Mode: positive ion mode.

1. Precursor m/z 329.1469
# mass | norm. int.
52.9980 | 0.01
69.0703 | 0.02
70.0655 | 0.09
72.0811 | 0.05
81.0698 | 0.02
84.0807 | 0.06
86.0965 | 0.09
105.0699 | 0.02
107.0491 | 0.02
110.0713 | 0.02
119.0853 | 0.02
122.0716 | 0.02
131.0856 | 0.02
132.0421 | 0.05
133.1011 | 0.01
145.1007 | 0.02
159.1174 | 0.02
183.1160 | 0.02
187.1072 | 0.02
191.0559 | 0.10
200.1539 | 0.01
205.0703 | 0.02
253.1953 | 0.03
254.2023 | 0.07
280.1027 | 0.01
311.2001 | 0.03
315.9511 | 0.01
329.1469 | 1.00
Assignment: Ion formula C16H22N2NaO4+; adduct and structure open. Another ion of the same compound would help confirm this. RT = 3.0 min.
Peak formulas, by exact mass: m/z 69.0703 C5H9+; m/z 70.0655 C4H8N+; m/z 72.0811 C4H10N+; m/z 81.0698 C6H9+; m/z 84.0807 C5H10N+; m/z 86.0965 C5H12N+; m/z 105.0699 C8H9+; m/z 107.0491 C7H7O+; m/z 119.0853 C9H11+; m/z 131.0856 C10H11+; m/z 132.0421 C6H7NNaO+; m/z 133.1011 C10H13+; m/z 145.1007 C11H13+; m/z 159.1174 C12H15+; m/z 183.1160 C14H15+; m/z 187.1072 C8H15N2O3+; m/z 191.0559 C8H10NNaO3+•; m/z 205.0703 C9H12NNaO3+•; m/z 329.1469 C16H22N2NaO4+ precursor

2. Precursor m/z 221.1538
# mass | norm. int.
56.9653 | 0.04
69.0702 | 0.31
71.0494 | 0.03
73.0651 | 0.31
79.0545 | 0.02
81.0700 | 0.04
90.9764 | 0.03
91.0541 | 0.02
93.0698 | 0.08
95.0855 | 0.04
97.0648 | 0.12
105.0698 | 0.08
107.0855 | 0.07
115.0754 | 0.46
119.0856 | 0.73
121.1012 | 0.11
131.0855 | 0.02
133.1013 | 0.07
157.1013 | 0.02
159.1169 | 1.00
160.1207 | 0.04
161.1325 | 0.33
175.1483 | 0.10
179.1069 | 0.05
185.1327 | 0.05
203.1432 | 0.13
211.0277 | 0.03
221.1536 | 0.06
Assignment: Ion formula C14H21O2+; adduct and structure open. RT = 2.9 min.
Peak formulas, by exact mass: m/z 69.0702 C5H9+; m/z 73.0651 C4H9O+; m/z 93.0698 C7H9+; m/z 95.0855 C7H11+; m/z 97.0648 C6H9O+; m/z 105.0698 C8H9+; m/z 107.0855 C8H11+; m/z 115.0754 C6H11O2+; m/z 119.0856 C9H11+; m/z 121.1012 C9H13+; m/z 133.1013 C10H13+ loss of C4H8O2; m/z 159.1169 C12H15+ loss of C2H6O2; m/z 161.1325 C12H17+ loss of C2H4O2; m/z 175.1483 C13H19+ loss of CH2O2; m/z 179.1069 C11H15O2+ loss of C3H6; m/z 185.1327 C14H17+ loss of 2 H2O; m/z 203.1432 C14H19O+ loss of H2O; m/z 221.1536 C14H21O2+ precursor

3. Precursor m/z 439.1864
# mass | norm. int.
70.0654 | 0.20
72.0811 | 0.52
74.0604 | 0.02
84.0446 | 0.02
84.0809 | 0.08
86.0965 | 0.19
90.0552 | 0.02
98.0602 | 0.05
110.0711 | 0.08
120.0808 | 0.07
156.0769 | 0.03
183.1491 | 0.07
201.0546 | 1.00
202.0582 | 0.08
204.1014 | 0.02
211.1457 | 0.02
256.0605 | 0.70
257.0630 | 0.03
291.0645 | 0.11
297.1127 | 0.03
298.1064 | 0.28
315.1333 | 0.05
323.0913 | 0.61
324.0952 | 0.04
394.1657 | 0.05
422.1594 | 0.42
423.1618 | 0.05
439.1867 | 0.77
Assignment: Tentative composition C24H27N2O6+. RT = 2.9 min.
Peak formulas, by exact mass: m/z 70.0654 C4H8N+; m/z 72.0811 C4H10N+; m/z 84.0809 C5H10N+; m/z 86.0965 C5H12N+; m/z 98.0602 C5H8NO+; m/z 120.0808 C8H10N+; m/z 183.1491 C10H19N2O+; m/z 201.0546 C12H9O3+; m/z 256.0605 C14H10NO4+; m/z 291.0645 C18H11O4+; m/z 298.1064 C17H16NO4+; m/z 315.1333 C17H19N2O4+; m/z 323.0913 C19H15O5+; m/z 394.1657 C23H24NO5+ loss of CH3NO; m/z 422.1594 C24H24NO6+ loss of NH3; m/z 439.1867 C24H27N2O6+ precursor

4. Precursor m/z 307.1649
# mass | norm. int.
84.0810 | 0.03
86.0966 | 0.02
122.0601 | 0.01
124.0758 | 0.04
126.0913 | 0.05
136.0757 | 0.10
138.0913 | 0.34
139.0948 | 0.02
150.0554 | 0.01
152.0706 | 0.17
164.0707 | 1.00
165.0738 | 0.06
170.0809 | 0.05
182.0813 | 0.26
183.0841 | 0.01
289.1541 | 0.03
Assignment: Ion formula C16H23N2O4+; adduct and structure open. RT = 3.0 min.
Peak formulas, by exact mass: m/z 124.0758 C7H10NO+; m/z 126.0913 C7H12NO+; m/z 136.0757 C8H10NO+; m/z 138.0913 C8H12NO+; m/z 152.0706 C8H10NO2+; m/z 164.0707 C9H10NO2+; m/z 170.0809 C8H12NO3+; m/z 182.0813 C9H12NO3+

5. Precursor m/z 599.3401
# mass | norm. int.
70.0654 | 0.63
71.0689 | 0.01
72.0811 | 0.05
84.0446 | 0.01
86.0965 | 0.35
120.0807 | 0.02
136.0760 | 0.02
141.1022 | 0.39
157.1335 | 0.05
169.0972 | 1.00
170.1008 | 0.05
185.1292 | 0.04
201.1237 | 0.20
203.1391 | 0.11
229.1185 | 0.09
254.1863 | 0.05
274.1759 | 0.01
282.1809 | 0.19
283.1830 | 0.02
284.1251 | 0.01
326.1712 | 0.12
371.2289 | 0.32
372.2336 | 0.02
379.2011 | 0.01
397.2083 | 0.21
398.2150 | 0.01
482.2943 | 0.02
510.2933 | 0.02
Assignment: C27H47N6O9+; most likely C27H46N6O9 as [M+H]+. No structure assigned. Class: Polypeptides. RT = 3.0 min.
Peak formulas, by exact mass: m/z 70.0654 C4H8N+; m/z 72.0811 C4H10N+; m/z 86.0965 C5H12N+; m/z 141.1022 C7H13N2O+; m/z 157.1335 C8H17N2O+; m/z 169.0972 C8H13N2O2+; m/z 185.1292 C9H17N2O2+; m/z 201.1237 C9H17N2O3+; m/z 203.1391 C9H19N2O3+; m/z 229.1185 C10H17N2O4+; m/z 254.1863 C13H24N3O2+; m/z 282.1809 C14H24N3O3+; m/z 326.1712 C15H24N3O5+; m/z 397.2083 C18H29N4O6+

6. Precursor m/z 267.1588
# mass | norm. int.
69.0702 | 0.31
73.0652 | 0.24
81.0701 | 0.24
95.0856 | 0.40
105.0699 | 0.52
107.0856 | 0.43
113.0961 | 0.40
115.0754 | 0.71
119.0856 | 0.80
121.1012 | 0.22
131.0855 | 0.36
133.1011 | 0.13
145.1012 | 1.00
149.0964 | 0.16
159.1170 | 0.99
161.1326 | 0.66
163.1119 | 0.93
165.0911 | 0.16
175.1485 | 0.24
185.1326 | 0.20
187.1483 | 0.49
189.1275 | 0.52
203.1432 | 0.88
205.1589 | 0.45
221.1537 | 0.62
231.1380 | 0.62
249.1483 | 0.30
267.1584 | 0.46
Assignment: Ion formula C15H23O4+; adduct and structure open. RT = 2.9 min.
Peak formulas, by exact mass: m/z 69.0702 C5H9+; m/z 73.0652 C4H9O+; m/z 81.0701 C6H9+; m/z 95.0856 C7H11+; m/z 105.0699 C8H9+; m/z 107.0856 C8H11+; m/z 113.0961 C7H13O+; m/z 115.0754 C6H11O2+; m/z 119.0856 C9H11+; m/z 121.1012 C9H13+; m/z 131.0855 C10H11+; m/z 133.1011 C10H13+; m/z 145.1012 C11H13+; m/z 149.0964 C10H13O+; m/z 159.1170 C12H15+; m/z 161.1326 C12H17+; m/z 163.1119 C11H15O+; m/z 165.0911 C10H13O2+; m/z 175.1485 C13H19+ loss of C2H4O4; m/z 185.1326 C14H17+ loss of CH6O4; m/z 187.1483 C14H19+ loss of CH4O4; m/z 189.1275 C13H17O+ loss of C2H6O3; m/z 203.1432 C14H19O+ loss of CH2O2 + H2O; m/z 205.1589 C14H21O+ loss of CH2O3; m/z 221.1537 C14H21O2+ loss of CH2O2; m/z 231.1380 C15H19O2+ loss of 2 H2O; m/z 249.1483 C15H21O3+ loss of H2O; m/z 267.1584 C15H23O4+ precursor

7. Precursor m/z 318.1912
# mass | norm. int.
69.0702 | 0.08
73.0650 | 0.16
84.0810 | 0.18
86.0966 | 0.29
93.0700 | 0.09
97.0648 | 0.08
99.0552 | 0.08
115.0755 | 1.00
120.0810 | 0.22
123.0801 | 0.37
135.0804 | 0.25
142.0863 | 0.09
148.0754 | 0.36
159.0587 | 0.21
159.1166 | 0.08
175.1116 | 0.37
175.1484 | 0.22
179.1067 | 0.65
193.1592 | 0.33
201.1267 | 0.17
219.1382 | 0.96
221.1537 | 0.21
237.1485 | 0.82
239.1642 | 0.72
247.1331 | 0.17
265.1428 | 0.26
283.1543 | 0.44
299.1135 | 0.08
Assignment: Tentative composition C15H28NO6+. RT = 2.9 min.
Peak formulas, by exact mass: m/z 69.0702 C5H9+; m/z 73.0650 C4H9O+; m/z 93.0700 C7H9+; m/z 97.0648 C6H9O+; m/z 115.0755 C6H11O2+; m/z 123.0801 C8H11O+; m/z 135.0804 C9H11O+; m/z 159.1166 C12H15+; m/z 175.1116 C12H15O+; m/z 175.1484 C13H19+; m/z 193.1592 C13H21O+; m/z 201.1267 C14H17O+; m/z 219.1382 C14H19O2+ loss of CH9NO4; m/z 221.1537 C14H21O2+ loss of CH7NO4; m/z 237.1485 C14H21O3+ loss of CH7NO3; m/z 239.1642 C14H23O3+ loss of CH5NO3; m/z 247.1331 C15H19O3+ loss of H9NO3; m/z 265.1428 C15H21O4+ loss of 2 H2O + NH3; m/z 283.1543 C15H23O5+ loss of H2O + NH3

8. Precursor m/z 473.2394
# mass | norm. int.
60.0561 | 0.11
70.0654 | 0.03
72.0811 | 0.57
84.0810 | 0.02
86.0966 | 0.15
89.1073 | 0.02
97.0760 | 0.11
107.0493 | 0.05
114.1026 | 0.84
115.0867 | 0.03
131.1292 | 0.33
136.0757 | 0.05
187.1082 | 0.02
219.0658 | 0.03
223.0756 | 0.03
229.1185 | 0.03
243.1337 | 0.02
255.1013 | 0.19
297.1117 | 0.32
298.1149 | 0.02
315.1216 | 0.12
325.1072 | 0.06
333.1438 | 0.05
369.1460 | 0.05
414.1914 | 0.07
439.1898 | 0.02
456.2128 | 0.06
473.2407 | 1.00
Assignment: C24H33N4O6+; most likely C24H32N4O6 as [M+H]+. No structure assigned. RT = 3.1 min.
Peak formulas, by exact mass: m/z 70.0654 C4H8N+; m/z 72.0811 C4H10N+; m/z 86.0966 C5H12N+; m/z 97.0760 C5H9N2+; m/z 107.0493 C7H7O+; m/z 114.1026 C5H12N3+; m/z 131.1292 C5H15N4+; m/z 136.0757 C8H10NO+; m/z 255.1013 C16H15O3+; m/z 297.1117 C18H17O4+; m/z 325.1072 C19H17O5+; m/z 333.1438 C17H21N2O5+; m/z 369.1460 C20H21N2O5+; m/z 414.1914 C23H28NO6+ loss of CH5N3; m/z 456.2128 C24H30N3O6+ loss of NH3; m/z 473.2407 C24H33N4O6+ precursor

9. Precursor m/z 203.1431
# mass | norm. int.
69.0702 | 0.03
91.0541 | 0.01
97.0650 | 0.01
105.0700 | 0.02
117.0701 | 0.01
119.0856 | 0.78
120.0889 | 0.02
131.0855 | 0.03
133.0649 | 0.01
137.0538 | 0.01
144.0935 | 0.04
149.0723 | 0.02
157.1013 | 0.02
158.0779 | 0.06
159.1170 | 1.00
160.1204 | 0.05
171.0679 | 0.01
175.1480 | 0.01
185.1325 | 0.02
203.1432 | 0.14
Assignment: Ion formula C14H19O+; adduct and structure open. May be an in-source fragment. RT = 2.9 min.
Peak formulas, by exact mass: m/z 119.0856 C9H11+ loss of C5H8O; m/z 159.1170 C12H15+ loss of C2H4O; m/z 203.1432 C14H19O+ precursor

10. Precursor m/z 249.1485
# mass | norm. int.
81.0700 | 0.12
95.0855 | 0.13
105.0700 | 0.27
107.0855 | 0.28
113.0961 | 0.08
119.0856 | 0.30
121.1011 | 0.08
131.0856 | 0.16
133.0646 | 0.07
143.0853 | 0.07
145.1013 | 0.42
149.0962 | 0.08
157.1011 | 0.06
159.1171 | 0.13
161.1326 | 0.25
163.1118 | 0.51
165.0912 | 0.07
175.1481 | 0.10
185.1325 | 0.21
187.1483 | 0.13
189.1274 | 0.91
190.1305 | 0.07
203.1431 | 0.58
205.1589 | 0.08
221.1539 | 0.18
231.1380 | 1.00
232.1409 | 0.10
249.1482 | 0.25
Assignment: Ion formula C15H21O3+; adduct and structure open. Class: Prenol lipids. May be an in-source fragment of scan 6. RT = 2.9 min.
Peak formulas, by exact mass: m/z 81.0700 C6H9+; m/z 95.0855 C7H11+; m/z 105.0700 C8H9+; m/z 107.0855 C8H11+; m/z 113.0961 C7H13O+; m/z 119.0856 C9H11+; m/z 121.1011 C9H13+; m/z 131.0856 C10H11+; m/z 133.0646 C9H9O+; m/z 143.0853 C11H11+; m/z 145.1013 C11H13+; m/z 149.0962 C10H13O+; m/z 157.1011 C12H13+ loss of C3H8O3; m/z 159.1171 C12H15+ loss of C3H6O3; m/z 161.1326 C12H17+ loss of C3H4O3; m/z 163.1118 C11H15O+ loss of C4H6O2; m/z 165.0912 C10H13O2+ loss of C5H8O; m/z 175.1481 C13H19+ loss of C2H2O3; m/z 185.1325 C14H17+ loss of CH2O2 + H2O; m/z 187.1483 C14H19+ loss of CH2O3; m/z 189.1274 C13H17O+ loss of C2H4O2; m/z 203.1431 C14H19O+ loss of CH2O2; m/z 205.1589 C14H21O+ loss of CO2; m/z 221.1539 C14H21O2+ loss of CO; m/z 231.1380 C15H19O2+ loss of H2O; m/z 249.1482 C15H21O3+ precursor

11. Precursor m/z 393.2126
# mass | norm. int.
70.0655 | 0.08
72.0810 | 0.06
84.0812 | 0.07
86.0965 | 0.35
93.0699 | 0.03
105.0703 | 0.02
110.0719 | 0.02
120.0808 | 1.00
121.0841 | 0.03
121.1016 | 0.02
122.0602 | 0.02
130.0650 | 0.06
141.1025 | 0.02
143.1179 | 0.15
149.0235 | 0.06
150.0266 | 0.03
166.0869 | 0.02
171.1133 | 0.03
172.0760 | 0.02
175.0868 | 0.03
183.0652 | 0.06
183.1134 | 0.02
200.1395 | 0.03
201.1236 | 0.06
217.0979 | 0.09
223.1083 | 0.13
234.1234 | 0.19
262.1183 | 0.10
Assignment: C19H29N4O5+; most likely C19H28N4O5 as [M+H]+. No structure assigned. Class: Polypeptides. RT = 3.0 min.
Peak formulas, by exact mass: m/z 70.0655 C4H8N+; m/z 72.0810 C4H10N+; m/z 84.0812 C5H10N+; m/z 86.0965 C5H12N+; m/z 120.0808 C8H10N+; m/z 130.0650 C9H8N+; m/z 143.1179 C7H15N2O+; m/z 149.0235 C8H5O3+; m/z 183.0652 C9H11O4+; m/z 201.1236 C9H17N2O3+; m/z 217.0979 C12H13N2O2+; m/z 223.1083 C11H15N2O3+; m/z 234.1234 C12H16N3O2+; m/z 262.1183 C13H16N3O3+

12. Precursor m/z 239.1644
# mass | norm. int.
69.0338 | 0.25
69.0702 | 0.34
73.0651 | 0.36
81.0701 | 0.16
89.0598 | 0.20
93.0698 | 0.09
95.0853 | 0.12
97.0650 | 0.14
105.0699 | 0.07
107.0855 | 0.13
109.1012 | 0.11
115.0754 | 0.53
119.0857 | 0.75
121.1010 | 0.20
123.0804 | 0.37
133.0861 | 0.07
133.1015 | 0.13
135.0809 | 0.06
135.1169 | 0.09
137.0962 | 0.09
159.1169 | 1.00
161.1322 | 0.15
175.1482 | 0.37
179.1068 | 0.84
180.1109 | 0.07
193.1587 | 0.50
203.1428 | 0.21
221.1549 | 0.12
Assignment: Ion formula C14H23O3+; adduct and structure open. May be an in-source fragment of scan 7. RT = 2.9 min.
Peak formulas, by exact mass: m/z 69.0338 C4H5O+; m/z 69.0702 C5H9+; m/z 73.0651 C4H9O+; m/z 81.0701 C6H9+; m/z 93.0698 C7H9+; m/z 95.0853 C7H11+; m/z 97.0650 C6H9O+; m/z 105.0699 C8H9+; m/z 107.0855 C8H11+; m/z 109.1012 C8H13+; m/z 115.0754 C6H11O2+; m/z 119.0857 C9H11+; m/z 121.1010 C9H13+; m/z 123.0804 C8H11O+; m/z 133.1015 C10H13+; m/z 135.0809 C9H11O+; m/z 135.1169 C10H15+; m/z 137.0962 C9H13O+; m/z 159.1169 C12H15+ loss of C2H8O3; m/z 161.1322 C12H17+ loss of C2H6O3; m/z 175.1482 C13H19+ loss of CH2O2 + H2O; m/z 179.1068 C11H15O2+ loss of C3H8O; m/z 193.1587 C13H21O+ loss of CH2O2; m/z 203.1428 C14H19O+ loss of 2 H2O
